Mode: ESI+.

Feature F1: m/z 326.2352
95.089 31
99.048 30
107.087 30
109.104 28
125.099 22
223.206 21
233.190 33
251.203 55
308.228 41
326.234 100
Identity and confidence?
Composition C18H32NO4+; not identified further. Estimated probability 0.95. Observed at 199 s.
Peak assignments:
107.087: C8H11+
109.104: C8H13+
223.206: C15H27O+
233.190: C16H25O+ loss of C2H7NO3
251.203: C16H27O2+ loss of C2H5NO2
308.228: C18H30NO3+ loss of H2O
326.234: precursor

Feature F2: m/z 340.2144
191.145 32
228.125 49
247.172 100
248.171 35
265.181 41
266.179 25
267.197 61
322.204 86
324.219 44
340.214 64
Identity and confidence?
Composition C18H30NO5+; not identified further. Estimated probability 1.00. Observed at 209 s.
Peak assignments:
191.145: C13H19O+
228.125: C11H18NO4+
247.172: C16H23O2+ loss of C2H7NO3
265.181: C16H25O3+ loss of C2H5NO2
266.179: C15H24NO3+ loss of C3H6O2
267.197: C16H27O3+ loss of C2H3NO2
322.204: C18H28NO4+ loss of H2O
340.214: precursor

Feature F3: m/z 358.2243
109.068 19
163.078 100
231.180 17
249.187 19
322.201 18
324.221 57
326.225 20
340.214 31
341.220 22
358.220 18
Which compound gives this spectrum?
Composition C18H32NO6+; not identified further. This ion alone may not settle the call. Estimated probability 0.93. Observed at 211 s.
Peak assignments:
163.078: C10H11O2+
249.187: C16H25O2+
322.201: C18H28NO4+ loss of 2 H2O
340.214: C18H30NO5+ loss of H2O

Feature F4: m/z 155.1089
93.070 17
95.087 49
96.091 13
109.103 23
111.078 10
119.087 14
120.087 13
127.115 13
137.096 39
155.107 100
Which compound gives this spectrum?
Composition C9H15O2+; not identified further. Estimated probability 0.99. Observed at 213 s.
Peak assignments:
93.070: C7H9+ loss of C2H6O2
95.087: C7H11+ loss of C2H4O2
109.103: C8H13+ loss of CH2O2
119.087: C9H11+ loss of 2 H2O
137.096: C9H13O+ loss of H2O
155.107: precursor
Possible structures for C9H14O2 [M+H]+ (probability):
Octahydrocoumarin, trans-(-)-, O=C1CCC2CCCCC2O1 (9%)
5-(1-methylcyclobutyl)oxolan-2-one, CC1(C2CCC(=O)O2)CCC1 (4%)
5-pent-4-enyloxolan-2-one, C=CCCCC1CCC(=O)O1 (3%)
something else (84%)

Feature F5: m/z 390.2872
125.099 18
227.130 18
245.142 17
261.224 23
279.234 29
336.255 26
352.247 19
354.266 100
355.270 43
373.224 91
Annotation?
C20H40NO6+; most likely C20H39NO6 as [M+H]+. No structure assigned. Estimated probability 0.94. Observed at 238 s.
Peak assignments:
245.142: C12H21O5+
261.224: C18H29O+
279.234: C18H31O2+
336.255: C20H34NO3+ loss of 3 H2O
354.266: C20H36NO4+ loss of 2 H2O

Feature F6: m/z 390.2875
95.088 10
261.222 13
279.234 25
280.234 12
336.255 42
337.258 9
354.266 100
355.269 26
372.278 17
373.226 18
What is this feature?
C20H40NO6+; most likely C20H39NO6 as [M+H]+. No structure assigned. Estimated probability 0.94. Observed at 240 s.
Peak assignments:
261.222: C18H29O+
279.234: C18H31O2+
336.255: C20H34NO3+ loss of 3 H2O
354.266: C20H36NO4+ loss of 2 H2O
372.278: C20H38NO5+ loss of H2O

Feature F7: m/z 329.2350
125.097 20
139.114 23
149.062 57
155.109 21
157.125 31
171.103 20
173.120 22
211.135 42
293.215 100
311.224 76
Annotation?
C18H33O5+; most likely C18H32O5 as [M+H]+. No structure assigned. Estimated probability 0.80. Observed at 264 s.
Peak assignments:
125.097: C8H13O+
139.114: C9H15O+
149.062: C9H9O2+
155.109: C9H15O2+
157.125: C9H17O2+
171.103: C9H15O3+
173.120: C9H17O3+
211.135: C12H19O3+
293.215: C18H29O3+ loss of 2 H2O
311.224: C18H31O4+ loss of H2O

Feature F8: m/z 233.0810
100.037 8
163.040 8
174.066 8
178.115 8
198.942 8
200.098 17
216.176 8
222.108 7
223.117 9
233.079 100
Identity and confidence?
Not annotated. Observed at 267 s.

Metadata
Species: Homo sapiens
MS platform: maXis
Preparation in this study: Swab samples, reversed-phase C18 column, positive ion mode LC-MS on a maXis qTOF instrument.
Method: C18 column, positive mode, maXis
Material: swab, ear
Data set: Surferbiome Morocco
Tags: surferbiome, americangut
